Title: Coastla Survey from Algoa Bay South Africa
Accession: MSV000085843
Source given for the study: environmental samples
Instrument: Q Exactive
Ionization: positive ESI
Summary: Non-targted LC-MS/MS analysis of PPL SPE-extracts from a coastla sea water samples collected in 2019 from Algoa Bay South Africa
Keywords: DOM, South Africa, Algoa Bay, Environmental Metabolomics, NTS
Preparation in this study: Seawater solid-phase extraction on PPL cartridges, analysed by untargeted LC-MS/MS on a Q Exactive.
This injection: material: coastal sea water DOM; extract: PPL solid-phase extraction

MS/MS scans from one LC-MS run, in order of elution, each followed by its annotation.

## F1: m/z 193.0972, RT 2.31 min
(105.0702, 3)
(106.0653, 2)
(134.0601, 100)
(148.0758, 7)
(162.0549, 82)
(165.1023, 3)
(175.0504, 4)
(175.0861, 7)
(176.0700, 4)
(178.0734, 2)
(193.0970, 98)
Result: Ion formula C10H13N2O2+; adduct and structure open. Confidence 1.00.
Peaks:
  m/z 134.0601 C8H8NO+ (C2H5NO lost)
  m/z 148.0758 C9H10NO+ (CH3NO lost)
  m/z 162.0549 C9H8NO2+ (CH5N lost)
  m/z 175.0861 C10H11N2O+ (H2O lost)
  m/z 176.0700 C10H10NO2+ (NH3 lost)
  m/z 193.0970 precursor

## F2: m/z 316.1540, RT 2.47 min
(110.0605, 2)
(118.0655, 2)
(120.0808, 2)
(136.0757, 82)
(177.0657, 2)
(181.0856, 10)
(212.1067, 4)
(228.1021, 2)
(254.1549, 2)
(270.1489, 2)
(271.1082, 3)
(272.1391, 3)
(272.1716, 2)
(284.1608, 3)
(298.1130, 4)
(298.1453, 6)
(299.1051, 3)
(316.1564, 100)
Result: Ion formula C18H22NO4+; adduct and structure open. Confidence 1.00.
Peaks:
  m/z 136.0757 C8H10NO+
  m/z 181.0856 C10H13O3+
  m/z 212.1067 C14H14NO+
  m/z 316.1564 precursor

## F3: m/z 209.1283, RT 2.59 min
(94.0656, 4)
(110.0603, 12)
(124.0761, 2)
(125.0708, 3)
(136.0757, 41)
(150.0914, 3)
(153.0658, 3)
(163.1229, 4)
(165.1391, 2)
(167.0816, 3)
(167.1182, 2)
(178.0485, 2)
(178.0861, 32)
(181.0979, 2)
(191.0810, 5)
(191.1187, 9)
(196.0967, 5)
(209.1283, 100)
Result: Ion formula C11H17N2O2+; adduct and structure open. Confidence 0.99.
Peaks:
  m/z 94.0656 C6H8N+
  m/z 110.0603 C6H8NO+ (C5H9NO lost)
  m/z 124.0761 C7H10NO+ (C4H7NO lost)
  m/z 125.0708 C6H9N2O+ (C5H8O lost)
  m/z 136.0757 C8H10NO+ (C3H7NO lost)
  m/z 150.0914 C9H12NO+ (C2H5NO lost)
  m/z 153.0658 C7H9N2O2+ (C4H8 lost)
  m/z 163.1229 C10H15N2+ (CH2O2 lost)
  m/z 165.1391 C10H17N2+ (CO2 lost)
  m/z 167.0816 C8H11N2O2+ (C3H6 lost)
  m/z 167.1182 C9H15N2O+ (C2H2O lost)
  m/z 178.0861 C10H12NO2+ (CH5N lost)
  m/z 181.0979 C9H13N2O2+ (C2H4 lost)
  m/z 191.1187 C11H15N2O+ (H2O lost)
  m/z 209.1283 precursor

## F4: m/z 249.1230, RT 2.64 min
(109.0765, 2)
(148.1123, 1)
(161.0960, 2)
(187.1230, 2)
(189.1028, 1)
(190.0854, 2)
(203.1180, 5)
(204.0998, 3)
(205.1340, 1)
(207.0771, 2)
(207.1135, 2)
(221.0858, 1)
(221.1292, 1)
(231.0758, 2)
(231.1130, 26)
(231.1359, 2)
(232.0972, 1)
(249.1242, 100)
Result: Ion formula C13H17N2O3+; adduct and structure open. Confidence 1.00.
Peaks:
  m/z 109.0765 C6H9N2+
  m/z 148.1123 C10H14N+
  m/z 161.0960 C11H13O+ (C2H4N2O2 lost)
  m/z 187.1230 C12H15N2+ (CH2O3 lost)
  m/z 189.1028 C11H13N2O+ (C2H4O2 lost)
  m/z 203.1180 C12H15N2O+ (CH2O2 lost)
  m/z 205.1340 C12H17N2O+ (CO2 lost)
  m/z 207.0771 C10H11N2O3+ (C3H6 lost)
  m/z 207.1135 C11H15N2O2+ (C2H2O lost)
  m/z 221.1292 C12H17N2O2+ (CO lost)
  m/z 231.1130 C13H15N2O2+ (H2O lost)
  m/z 232.0972 C13H14NO3+ (NH3 lost)
  m/z 249.1242 precursor

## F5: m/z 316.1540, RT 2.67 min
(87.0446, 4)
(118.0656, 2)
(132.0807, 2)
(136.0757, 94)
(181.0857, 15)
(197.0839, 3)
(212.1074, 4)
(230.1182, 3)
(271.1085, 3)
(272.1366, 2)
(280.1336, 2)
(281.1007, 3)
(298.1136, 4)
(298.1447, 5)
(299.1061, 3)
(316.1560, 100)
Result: Ion formula C18H22NO4+; adduct and structure open. Confidence 1.00.
Peaks:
  m/z 87.0446 C4H7O2+
  m/z 136.0757 C8H10NO+
  m/z 181.0857 C10H13O3+
  m/z 212.1074 C14H14NO+
  m/z 298.1447 C18H20NO3+ (H2O lost)
  m/z 316.1560 precursor

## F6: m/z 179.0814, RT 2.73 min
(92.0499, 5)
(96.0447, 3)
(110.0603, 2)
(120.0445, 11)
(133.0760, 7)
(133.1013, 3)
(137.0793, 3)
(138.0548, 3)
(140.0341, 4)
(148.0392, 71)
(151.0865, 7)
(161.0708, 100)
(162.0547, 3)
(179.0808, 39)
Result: Ion formula C9H11N2O2+; adduct and structure open. Confidence 0.99.
Peaks:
  m/z 92.0499 C6H6N+ (C3H5NO2 lost)
  m/z 120.0445 C7H6NO+ (C2H5NO lost)
  m/z 133.0760 C8H9N2+ (CH2O2 lost)
  m/z 148.0392 C8H6NO2+ (CH5N lost)
  m/z 151.0865 C8H11N2O+ (CO lost)
  m/z 161.0708 C9H9N2O+ (H2O lost)
  m/z 179.0808 precursor

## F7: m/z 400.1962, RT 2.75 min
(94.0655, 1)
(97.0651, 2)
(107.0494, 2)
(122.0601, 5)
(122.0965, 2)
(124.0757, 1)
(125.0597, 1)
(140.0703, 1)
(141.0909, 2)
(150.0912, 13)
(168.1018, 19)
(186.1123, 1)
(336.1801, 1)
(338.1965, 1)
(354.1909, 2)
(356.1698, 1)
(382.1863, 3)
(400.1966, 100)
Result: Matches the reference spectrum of Onetine. Formula C19H29NO8, ion [M+H]+, structure CC1CC(O)(C(C)O)C(=O)OC2CCN(C)CC=C(COC(=O)C1(C)O)C2=O.
Peaks:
  m/z 94.0655 C6H8N+
  m/z 97.0651 C6H9O+
  m/z 107.0494 C7H7O+
  m/z 122.0601 C7H8NO+
  m/z 122.0965 C8H12N+
  m/z 124.0757 C7H10NO+
  m/z 125.0597 C7H9O2+
  m/z 140.0703 C7H10NO2+
  m/z 141.0909 C8H13O2+
  m/z 150.0912 C9H12NO+
  m/z 168.1018 C9H14NO2+
  m/z 186.1123 C9H16NO3+
  m/z 336.1801 C18H26NO5+ (CH2O2 + H2O lost)
  m/z 338.1965 C18H28NO5+ (CH2O3 lost)
  m/z 354.1909 C18H28NO6+ (CH2O2 lost)
  m/z 382.1863 C19H28NO7+ (H2O lost)
  m/z 400.1966 precursor

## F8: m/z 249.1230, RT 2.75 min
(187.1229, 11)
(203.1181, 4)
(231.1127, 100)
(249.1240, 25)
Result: Ion C13H17N2O3+, likely [M+H]+ of C13H16N2O3; structure open. Confidence 0.93.
Peaks:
  m/z 187.1229 C12H15N2+ (CH2O3 lost)
  m/z 203.1181 C12H15N2O+ (CH2O2 lost)
  m/z 231.1127 C13H15N2O2+ (H2O lost)
  m/z 249.1240 precursor

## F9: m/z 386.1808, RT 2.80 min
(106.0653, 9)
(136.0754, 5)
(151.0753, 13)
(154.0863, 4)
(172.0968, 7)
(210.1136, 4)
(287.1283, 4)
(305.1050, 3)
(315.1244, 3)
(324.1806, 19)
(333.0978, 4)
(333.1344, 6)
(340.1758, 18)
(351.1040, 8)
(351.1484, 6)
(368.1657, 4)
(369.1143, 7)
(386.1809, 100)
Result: Ion C18H28NO8+, likely [M+H]+ of C18H27NO8; structure open. Confidence 0.93.
Peaks:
  m/z 106.0653 C7H8N+
  m/z 136.0754 C8H10NO+
  m/z 151.0753 C9H11O2+
  m/z 154.0863 C8H12NO2+
  m/z 172.0968 C8H14NO3+
  m/z 210.1136 C11H16NO3+
  m/z 287.1283 C17H19O4+ (CH9NO4 lost)
  m/z 324.1806 C17H26NO5+ (CH2O3 lost)
  m/z 333.1344 C18H21O6+ (2 H2O + NH3 lost)
  m/z 340.1758 C17H26NO6+ (CH2O2 lost)
  m/z 386.1809 precursor

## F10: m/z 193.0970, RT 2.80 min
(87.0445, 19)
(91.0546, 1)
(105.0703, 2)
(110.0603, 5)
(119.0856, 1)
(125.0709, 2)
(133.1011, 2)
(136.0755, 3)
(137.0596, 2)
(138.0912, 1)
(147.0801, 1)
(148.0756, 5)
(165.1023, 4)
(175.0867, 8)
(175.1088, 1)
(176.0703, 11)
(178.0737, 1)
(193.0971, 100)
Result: Ion formula C10H13N2O2+; adduct and structure open. Confidence 0.95.
Peaks:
  m/z 87.0445 C4H7O2+
  m/z 91.0546 C7H7+
  m/z 105.0703 C8H9+ (C2H4N2O2 lost)
  m/z 110.0603 C6H8NO+ (C4H5NO lost)
  m/z 119.0856 C9H11+ (CH2N2O2 lost)
  m/z 125.0709 C6H9N2O+ (C4H4O lost)
  m/z 136.0755 C8H10NO+ (C2H3NO lost)
  m/z 137.0596 C8H9O2+ (C2H4N2 lost)
  m/z 138.0912 C8H12NO+ (C2HNO lost)
  m/z 148.0756 C9H10NO+ (CH3NO lost)
  m/z 165.1023 C9H13N2O+ (CO lost)
  m/z 175.0867 C10H11N2O+ (H2O lost)
  m/z 176.0703 C10H10NO2+ (NH3 lost)
  m/z 193.0971 precursor

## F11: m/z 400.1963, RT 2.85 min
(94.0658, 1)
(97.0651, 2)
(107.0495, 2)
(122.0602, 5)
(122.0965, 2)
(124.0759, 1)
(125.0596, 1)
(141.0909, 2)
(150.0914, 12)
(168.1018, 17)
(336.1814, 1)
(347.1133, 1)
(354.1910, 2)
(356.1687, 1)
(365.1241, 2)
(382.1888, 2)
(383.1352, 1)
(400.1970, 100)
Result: Onetine, C19H29NO8, [M+H]+, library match (level 2). SMILES CC1CC(O)(C(C)O)C(=O)OC2CCN(C)CC=C(COC(=O)C1(C)O)C2=O.
Peaks:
  m/z 94.0658 C6H8N+
  m/z 97.0651 C6H9O+
  m/z 107.0495 C7H7O+
  m/z 122.0602 C7H8NO+
  m/z 122.0965 C8H12N+
  m/z 124.0759 C7H10NO+
  m/z 125.0596 C7H9O2+
  m/z 141.0909 C8H13O2+
  m/z 150.0914 C9H12NO+
  m/z 168.1018 C9H14NO2+
  m/z 336.1814 C18H26NO5+ (CH2O2 + H2O lost)
  m/z 354.1910 C18H28NO6+ (CH2O2 lost)
  m/z 400.1970 precursor

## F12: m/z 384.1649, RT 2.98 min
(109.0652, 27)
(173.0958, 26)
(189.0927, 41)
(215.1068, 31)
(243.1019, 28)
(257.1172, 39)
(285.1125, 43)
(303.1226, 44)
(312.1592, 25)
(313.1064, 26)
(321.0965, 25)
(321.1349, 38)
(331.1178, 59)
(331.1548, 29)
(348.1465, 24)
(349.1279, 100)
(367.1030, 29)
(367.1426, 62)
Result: Ion formula C18H26NO8+; adduct and structure open. Confidence 1.00.
Peaks:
  m/z 109.0652 C7H9O+
  m/z 173.0958 C12H13O+
  m/z 215.1068 C14H15O2+
  m/z 243.1019 C15H15O3+
  m/z 257.1172 C16H17O3+
  m/z 285.1125 C17H17O4+ (CH9NO4 lost)
  m/z 303.1226 C17H19O5+ (CH7NO3 lost)
  m/z 321.0965 C16H17O7+ (C2H9NO lost)
  m/z 331.1178 C18H19O6+ (2 H2O + NH3 lost)
  m/z 349.1279 C18H21O7+ (H2O + NH3 lost)

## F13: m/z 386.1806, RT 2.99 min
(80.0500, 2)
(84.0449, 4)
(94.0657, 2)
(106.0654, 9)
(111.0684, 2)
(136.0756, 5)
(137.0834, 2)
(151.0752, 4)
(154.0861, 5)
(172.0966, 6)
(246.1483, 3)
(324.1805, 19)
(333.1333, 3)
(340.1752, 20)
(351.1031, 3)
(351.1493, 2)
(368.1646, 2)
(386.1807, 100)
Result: Ion formula C18H28NO8+; adduct and structure open. Confidence 1.00.
Peaks:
  m/z 80.0500 C5H6N+
  m/z 84.0449 C4H6NO+
  m/z 94.0657 C6H8N+
  m/z 106.0654 C7H8N+
  m/z 136.0756 C8H10NO+
  m/z 151.0752 C9H11O2+
  m/z 154.0861 C8H12NO2+
  m/z 172.0966 C8H14NO3+
  m/z 246.1483 C15H20NO2+
  m/z 324.1805 C17H26NO5+ (CH2O3 lost)
  m/z 333.1333 C18H21O6+ (2 H2O + NH3 lost)
  m/z 340.1752 C17H26NO6+ (CH2O2 lost)
  m/z 386.1807 precursor

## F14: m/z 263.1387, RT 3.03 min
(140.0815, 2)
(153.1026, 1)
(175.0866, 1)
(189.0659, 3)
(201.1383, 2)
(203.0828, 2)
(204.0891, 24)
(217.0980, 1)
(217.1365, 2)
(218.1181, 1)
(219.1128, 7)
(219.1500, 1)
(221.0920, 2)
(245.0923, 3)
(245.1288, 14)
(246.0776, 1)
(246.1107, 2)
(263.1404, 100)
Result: Ion formula C14H19N2O3+; adduct and structure open. Confidence 0.96.
Peaks:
  m/z 153.1026 C8H13N2O+
  m/z 175.0866 C10H11N2O+ (C4H8O2 lost)
  m/z 189.0659 C10H9N2O2+ (C4H10O lost)
  m/z 201.1383 C13H17N2+ (CH2O3 lost)
  m/z 203.0828 C11H11N2O2+ (C3H8O lost)
  m/z 204.0891 C11H12N2O2+•
  m/z 217.0980 C12H13N2O2+ (C2H6O lost)
  m/z 218.1181 C13H16NO2+ (CH3NO lost)
  m/z 219.1128 C12H15N2O2+ (C2H4O lost)
  m/z 219.1500 C13H19N2O+ (CO2 lost)
  m/z 221.0920 C11H13N2O3+ (C3H6 lost)
  m/z 245.1288 C14H17N2O2+ (H2O lost)
  m/z 263.1404 precursor

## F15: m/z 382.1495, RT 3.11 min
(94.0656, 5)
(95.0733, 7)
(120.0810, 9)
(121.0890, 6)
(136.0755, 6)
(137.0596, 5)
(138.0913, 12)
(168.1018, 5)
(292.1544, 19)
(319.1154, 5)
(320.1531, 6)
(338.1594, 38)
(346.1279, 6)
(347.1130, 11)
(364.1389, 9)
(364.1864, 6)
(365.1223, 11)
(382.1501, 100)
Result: Ion formula C18H24NO8+; adduct and structure open. Confidence 0.99.
Peaks:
  m/z 94.0656 C6H8N+
  m/z 120.0810 C8H10N+
  m/z 121.0890 C8H11N+•
  m/z 136.0755 C8H10NO+
  m/z 137.0596 C8H9O2+
  m/z 138.0913 C8H12NO+
  m/z 168.1018 C9H14NO2+
  m/z 292.1544 C16H22NO4+ (C2H2O4 lost)
  m/z 338.1594 C17H24NO6+ (CO2 lost)
  m/z 347.1130 C18H19O7+ (H2O + NH3 lost)
  m/z 364.1389 C18H22NO7+ (H2O lost)
  m/z 382.1501 precursor

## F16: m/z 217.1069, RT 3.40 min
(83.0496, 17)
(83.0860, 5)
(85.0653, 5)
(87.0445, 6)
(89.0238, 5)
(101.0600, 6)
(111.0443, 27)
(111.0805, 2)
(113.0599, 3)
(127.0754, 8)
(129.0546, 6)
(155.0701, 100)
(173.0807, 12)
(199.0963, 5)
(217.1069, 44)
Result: Ion formula C10H17O5+; adduct and structure open. Confidence 0.90.
Peaks:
  m/z 83.0496 C5H7O+
  m/z 83.0860 C6H11+
  m/z 85.0653 C5H9O+
  m/z 87.0445 C4H7O2+
  m/z 89.0238 C3H5O3+
  m/z 101.0600 C5H9O2+
  m/z 111.0443 C6H7O2+
  m/z 127.0754 C7H11O2+ (C3H6O3 lost)
  m/z 129.0546 C6H9O3+ (C4H8O2 lost)
  m/z 155.0701 C8H11O3+ (C2H6O2 lost)
  m/z 173.0807 C8H13O4+ (C2H4O lost)
  m/z 199.0963 C10H15O4+ (H2O lost)
  m/z 217.1069 precursor

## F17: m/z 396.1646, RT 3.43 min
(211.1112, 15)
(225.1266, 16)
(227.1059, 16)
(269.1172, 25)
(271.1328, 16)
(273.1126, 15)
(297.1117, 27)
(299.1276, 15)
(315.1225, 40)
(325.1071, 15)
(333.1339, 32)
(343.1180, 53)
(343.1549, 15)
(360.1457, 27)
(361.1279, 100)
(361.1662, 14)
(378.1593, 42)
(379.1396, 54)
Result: Ion formula C19H26NO8+; adduct and structure open. Confidence 1.00.
Peaks:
  m/z 211.1112 C15H15O+
  m/z 269.1172 C17H17O3+
  m/z 271.1328 C17H19O3+
  m/z 273.1126 C16H17O4+
  m/z 297.1117 C18H17O4+ (CH9NO4 lost)
  m/z 299.1276 C18H19O4+ (CH7NO4 lost)
  m/z 315.1225 C18H19O5+ (CH7NO3 lost)
  m/z 325.1071 C19H17O5+ (H9NO3 lost)
  m/z 333.1339 C18H21O6+ (CH5NO2 lost)
  m/z 343.1180 C19H19O6+ (2 H2O + NH3 lost)
  m/z 360.1457 C19H22NO6+ (2 H2O lost)
  m/z 361.1279 C19H21O7+ (H2O + NH3 lost)
  m/z 379.1396 C19H23O8+ (NH3 lost)

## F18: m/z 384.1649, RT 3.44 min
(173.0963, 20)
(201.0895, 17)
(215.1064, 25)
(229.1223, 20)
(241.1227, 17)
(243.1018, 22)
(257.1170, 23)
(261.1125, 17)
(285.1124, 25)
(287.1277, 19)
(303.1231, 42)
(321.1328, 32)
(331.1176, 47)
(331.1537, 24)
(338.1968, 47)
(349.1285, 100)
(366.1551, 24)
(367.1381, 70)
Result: Ion formula C18H26NO8+; adduct and structure open. Confidence 1.00.
Peaks:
  m/z 173.0963 C12H13O+
  m/z 215.1064 C14H15O2+
  m/z 229.1223 C15H17O2+
  m/z 241.1227 C16H17O2+
  m/z 243.1018 C15H15O3+
  m/z 257.1170 C16H17O3+
  m/z 261.1125 C15H17O4+
  m/z 285.1124 C17H17O4+ (CH9NO4 lost)
  m/z 287.1277 C17H19O4+ (CH7NO4 lost)
  m/z 303.1231 C17H19O5+ (CH7NO3 lost)
  m/z 331.1176 C18H19O6+ (2 H2O + NH3 lost)
  m/z 349.1285 C18H21O7+ (H2O + NH3 lost)
  m/z 366.1551 C18H24NO7+ (H2O lost)

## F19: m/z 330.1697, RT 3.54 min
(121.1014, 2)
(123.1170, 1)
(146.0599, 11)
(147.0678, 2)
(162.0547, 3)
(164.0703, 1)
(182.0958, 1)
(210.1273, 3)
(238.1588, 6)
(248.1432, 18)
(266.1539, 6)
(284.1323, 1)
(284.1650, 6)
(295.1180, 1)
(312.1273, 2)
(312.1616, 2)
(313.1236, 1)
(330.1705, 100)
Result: Ion formula C19H24NO4+; adduct and structure open. Confidence 1.00.
Peaks:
  m/z 121.1014 C9H13+
  m/z 123.1170 C9H15+
  m/z 146.0599 C9H8NO+
  m/z 162.0547 C9H8NO2+
  m/z 164.0703 C9H10NO2+
  m/z 182.0958 C13H12N+
  m/z 210.1273 C15H16N+
  m/z 238.1588 C17H20N+ (C2H4O4 lost)
  m/z 248.1432 C18H18N+ (CH6O4 lost)
  m/z 266.1539 C18H20NO+ (CH2O2 + H2O lost)
  m/z 284.1650 C18H22NO2+ (CH2O2 lost)
  m/z 330.1705 precursor

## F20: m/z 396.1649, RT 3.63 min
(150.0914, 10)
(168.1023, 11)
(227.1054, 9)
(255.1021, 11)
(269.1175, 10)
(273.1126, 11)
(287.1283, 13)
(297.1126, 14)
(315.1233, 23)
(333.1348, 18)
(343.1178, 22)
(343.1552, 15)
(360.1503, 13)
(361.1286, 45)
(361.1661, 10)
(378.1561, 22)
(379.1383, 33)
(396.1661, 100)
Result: Ion formula C19H26NO8+; adduct and structure open. Confidence 1.00.
Peaks:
  m/z 150.0914 C9H12NO+
  m/z 168.1023 C9H14NO2+
  m/z 255.1021 C16H15O3+
  m/z 269.1175 C17H17O3+
  m/z 273.1126 C16H17O4+
  m/z 287.1283 C17H19O4+
  m/z 297.1126 C18H17O4+ (CH9NO4 lost)
  m/z 315.1233 C18H19O5+ (CH7NO3 lost)
  m/z 333.1348 C18H21O6+ (CH5NO2 lost)
  m/z 343.1178 C19H19O6+ (2 H2O + NH3 lost)
  m/z 361.1286 C19H21O7+ (H2O + NH3 lost)
  m/z 378.1561 C19H24NO7+ (H2O lost)
  m/z 379.1383 C19H23O8+ (NH3 lost)
  m/z 396.1661 precursor

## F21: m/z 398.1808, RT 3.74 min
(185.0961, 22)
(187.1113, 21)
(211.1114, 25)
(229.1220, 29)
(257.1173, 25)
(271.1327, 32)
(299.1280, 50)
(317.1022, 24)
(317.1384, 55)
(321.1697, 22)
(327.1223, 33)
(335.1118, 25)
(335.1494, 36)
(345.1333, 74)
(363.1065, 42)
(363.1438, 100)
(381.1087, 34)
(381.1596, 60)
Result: Ion C19H28NO8+, likely [M+NH4]+ of C19H24O8; structure open. Confidence 0.95.
Peaks:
  m/z 185.0961 C13H13O+
  m/z 187.1113 C13H15O+
  m/z 211.1114 C15H15O+
  m/z 229.1220 C15H17O2+
  m/z 257.1173 C16H17O3+
  m/z 271.1327 C17H19O3+
  m/z 299.1280 C18H19O4+ (CH9NO4 lost)
  m/z 317.1022 C17H17O6+ (C2H11NO2 lost)
  m/z 317.1384 C18H21O5+ (CH7NO3 lost)
  m/z 321.1697 C18H25O5+ (CH3NO3 lost)
  m/z 327.1223 C19H19O5+ (H9NO3 lost)
  m/z 335.1494 C18H23O6+ (CH5NO2 lost)
  m/z 345.1333 C19H21O6+ (2 H2O + NH3 lost)
  m/z 363.1438 C19H23O7+ (H2O + NH3 lost)

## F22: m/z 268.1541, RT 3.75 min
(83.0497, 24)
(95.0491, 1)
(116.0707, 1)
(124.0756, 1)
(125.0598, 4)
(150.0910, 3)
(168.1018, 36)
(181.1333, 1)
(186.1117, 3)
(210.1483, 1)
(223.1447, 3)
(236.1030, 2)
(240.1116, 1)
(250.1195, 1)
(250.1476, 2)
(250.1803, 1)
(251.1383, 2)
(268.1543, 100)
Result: Ion formula C14H22NO4+; adduct and structure open. Confidence 1.00.
Peaks:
  m/z 83.0497 C5H7O+
  m/z 125.0598 C7H9O2+
  m/z 150.0910 C9H12NO+
  m/z 168.1018 C9H14NO2+
  m/z 268.1543 precursor

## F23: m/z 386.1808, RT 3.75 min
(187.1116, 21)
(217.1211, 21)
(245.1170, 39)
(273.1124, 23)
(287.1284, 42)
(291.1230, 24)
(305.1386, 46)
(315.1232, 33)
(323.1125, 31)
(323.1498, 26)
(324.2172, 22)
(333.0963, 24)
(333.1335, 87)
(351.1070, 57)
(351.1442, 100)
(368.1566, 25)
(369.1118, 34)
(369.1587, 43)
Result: Ion C18H28NO8+, likely [M+NH4]+ of C18H24O8; structure open. Confidence 0.95.
Peaks:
  m/z 187.1116 C13H15O+
  m/z 245.1170 C15H17O3+
  m/z 273.1124 C16H17O4+
  m/z 287.1284 C17H19O4+ (CH9NO4 lost)
  m/z 291.1230 C16H19O5+ (C2H9NO3 lost)
  m/z 305.1386 C17H21O5+ (CH7NO3 lost)
  m/z 315.1232 C18H19O5+ (H9NO3 lost)
  m/z 323.1125 C16H19O7+ (C2H9NO lost)
  m/z 323.1498 C17H23O6+ (CH5NO2 lost)
  m/z 333.1335 C18H21O6+ (2 H2O + NH3 lost)
  m/z 351.1442 C18H23O7+ (H2O + NH3 lost)

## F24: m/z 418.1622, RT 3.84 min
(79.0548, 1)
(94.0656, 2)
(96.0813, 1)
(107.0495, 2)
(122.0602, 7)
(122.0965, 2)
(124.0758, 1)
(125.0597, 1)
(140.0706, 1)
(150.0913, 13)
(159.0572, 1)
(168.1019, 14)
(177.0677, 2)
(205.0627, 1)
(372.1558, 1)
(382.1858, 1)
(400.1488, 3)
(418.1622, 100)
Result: Ion C19H29ClNO7+, likely [M+H]+ of C19H28ClNO7; structure open. Confidence 0.95.
Structure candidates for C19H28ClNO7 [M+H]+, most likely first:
  30% Deactyldoronine, CC1CC(O)(C(C)Cl)C(=O)OC2CCN(C)CC=C(COC(=O)C1(C)O)C2=O
  4% CC1C(C)C(O)(CCl)C(=O)OC2CCN(C)CC=C(COC(=O)C1(C)O)C2=O (in silico)
  66% not listed
Peaks:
  m/z 94.0656 C6H8N+
  m/z 96.0813 C6H10N+
  m/z 107.0495 C7H7O+
  m/z 122.0602 C7H8NO+
  m/z 122.0965 C8H12N+
  m/z 124.0758 C7H10NO+
  m/z 125.0597 C7H9O2+
  m/z 140.0706 C7H10NO2+
  m/z 150.0913 C9H12NO+
  m/z 159.0572 C8H12ClO+
  m/z 168.1019 C9H14NO2+
  m/z 177.0677 C8H14ClO2+
  m/z 205.0627 C9H14ClO3+
  m/z 382.1858 C19H28NO7+ (HCl lost)
  m/z 418.1622 precursor

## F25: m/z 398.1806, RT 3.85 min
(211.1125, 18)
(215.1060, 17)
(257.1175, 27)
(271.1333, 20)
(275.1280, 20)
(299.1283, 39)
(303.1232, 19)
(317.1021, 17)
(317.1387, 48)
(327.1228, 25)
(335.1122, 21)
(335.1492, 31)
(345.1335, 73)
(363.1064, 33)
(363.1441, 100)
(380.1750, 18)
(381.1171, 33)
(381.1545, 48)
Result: Ion C19H28NO8+, likely [M+NH4]+ of C19H24O8; structure open. Confidence 0.97.
Peaks:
  m/z 211.1125 C15H15O+
  m/z 257.1175 C16H17O3+
  m/z 271.1333 C17H19O3+
  m/z 275.1280 C16H19O4+
  m/z 299.1283 C18H19O4+ (CH9NO4 lost)
  m/z 303.1232 C17H19O5+ (C2H9NO3 lost)
  m/z 317.1021 C17H17O6+ (C2H11NO2 lost)
  m/z 317.1387 C18H21O5+ (CH7NO3 lost)
  m/z 327.1228 C19H19O5+ (H9NO3 lost)
  m/z 335.1122 C17H19O7+ (C2H9NO lost)
  m/z 335.1492 C18H23O6+ (CH5NO2 lost)
  m/z 345.1335 C19H21O6+ (2 H2O + NH3 lost)
  m/z 363.1441 C19H23O7+ (H2O + NH3 lost)
  m/z 381.1545 C19H25O8+ (NH3 lost)

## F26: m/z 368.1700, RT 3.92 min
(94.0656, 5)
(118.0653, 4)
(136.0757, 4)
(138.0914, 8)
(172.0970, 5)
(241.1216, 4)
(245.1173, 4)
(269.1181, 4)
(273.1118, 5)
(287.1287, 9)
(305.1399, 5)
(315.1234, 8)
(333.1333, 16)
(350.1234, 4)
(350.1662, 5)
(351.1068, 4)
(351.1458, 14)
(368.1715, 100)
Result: Ion formula C18H26NO7+; adduct and structure open. Confidence 1.00.
Peaks:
  m/z 172.0970 C8H14NO3+
  m/z 245.1173 C15H17O3+
  m/z 269.1181 C17H17O3+ (CH9NO4 lost)
  m/z 273.1118 C16H17O4+ (C2H9NO3 lost)
  m/z 287.1287 C17H19O4+ (CH7NO3 lost)
  m/z 315.1234 C18H19O5+ (2 H2O + NH3 lost)
  m/z 333.1333 C18H21O6+ (H2O + NH3 lost)
  m/z 368.1715 precursor

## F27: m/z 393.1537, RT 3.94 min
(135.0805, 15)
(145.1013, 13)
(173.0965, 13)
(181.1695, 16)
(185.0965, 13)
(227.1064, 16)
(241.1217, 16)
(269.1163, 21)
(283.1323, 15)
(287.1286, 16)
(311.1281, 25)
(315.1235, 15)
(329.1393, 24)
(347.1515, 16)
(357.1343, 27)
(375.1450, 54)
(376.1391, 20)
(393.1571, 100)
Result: Ion formula C20H25O8+; adduct and structure open. Confidence 1.00.
Peaks:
  m/z 135.0805 C9H11O+
  m/z 145.1013 C11H13+
  m/z 173.0965 C12H13O+
  m/z 185.0965 C13H13O+
  m/z 227.1064 C15H15O2+
  m/z 241.1217 C16H17O2+
  m/z 287.1286 C17H19O4+
  m/z 311.1281 C19H19O4+ (CH6O4 lost)
  m/z 315.1235 C18H19O5+ (C2H6O3 lost)
  m/z 329.1393 C19H21O5+ (CH2O2 + H2O lost)
  m/z 357.1343 C20H21O6+ (2 H2O lost)
  m/z 375.1450 C20H23O7+ (H2O lost)
  m/z 393.1571 precursor

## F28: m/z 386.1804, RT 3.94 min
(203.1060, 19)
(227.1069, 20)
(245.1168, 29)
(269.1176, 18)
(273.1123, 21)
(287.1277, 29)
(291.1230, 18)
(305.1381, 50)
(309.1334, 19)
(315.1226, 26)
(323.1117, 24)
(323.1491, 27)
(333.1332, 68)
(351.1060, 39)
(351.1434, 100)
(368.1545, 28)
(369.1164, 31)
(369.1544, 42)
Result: Ion C18H28NO8+, likely [M+NH4]+ of C18H24O8; structure open. Confidence 0.95.
Peaks:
  m/z 227.1069 C15H15O2+
  m/z 245.1168 C15H17O3+
  m/z 269.1176 C17H17O3+
  m/z 273.1123 C16H17O4+
  m/z 287.1277 C17H19O4+ (CH9NO4 lost)
  m/z 291.1230 C16H19O5+ (C2H9NO3 lost)
  m/z 305.1381 C17H21O5+ (CH7NO3 lost)
  m/z 309.1334 C16H21O6+ (C2H7NO2 lost)
  m/z 315.1226 C18H19O5+ (H9NO3 lost)
  m/z 323.1491 C17H23O6+ (CH5NO2 lost)
  m/z 333.1332 C18H21O6+ (2 H2O + NH3 lost)
  m/z 351.1434 C18H23O7+ (H2O + NH3 lost)
  m/z 369.1544 C18H25O8+ (NH3 lost)

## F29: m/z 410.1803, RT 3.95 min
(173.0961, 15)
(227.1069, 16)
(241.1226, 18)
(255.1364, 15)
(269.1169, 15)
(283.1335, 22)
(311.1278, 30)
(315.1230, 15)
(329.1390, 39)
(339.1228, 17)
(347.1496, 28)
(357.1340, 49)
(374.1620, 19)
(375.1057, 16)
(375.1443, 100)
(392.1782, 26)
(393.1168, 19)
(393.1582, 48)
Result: Ion C20H28NO8+, likely [M+NH4]+ of C20H24O8; structure open. Confidence 0.91.
Peaks:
  m/z 173.0961 C12H13O+
  m/z 227.1069 C15H15O2+
  m/z 241.1226 C16H17O2+
  m/z 269.1169 C17H17O3+
  m/z 283.1335 C18H19O3+
  m/z 311.1278 C19H19O4+ (CH9NO4 lost)
  m/z 315.1230 C18H19O5+ (C2H9NO3 lost)
  m/z 329.1390 C19H21O5+ (CH7NO3 lost)
  m/z 339.1228 C20H19O5+ (H9NO3 lost)
  m/z 347.1496 C19H23O6+ (CH5NO2 lost)
  m/z 357.1340 C20H21O6+ (2 H2O + NH3 lost)
  m/z 375.1443 C20H23O7+ (H2O + NH3 lost)
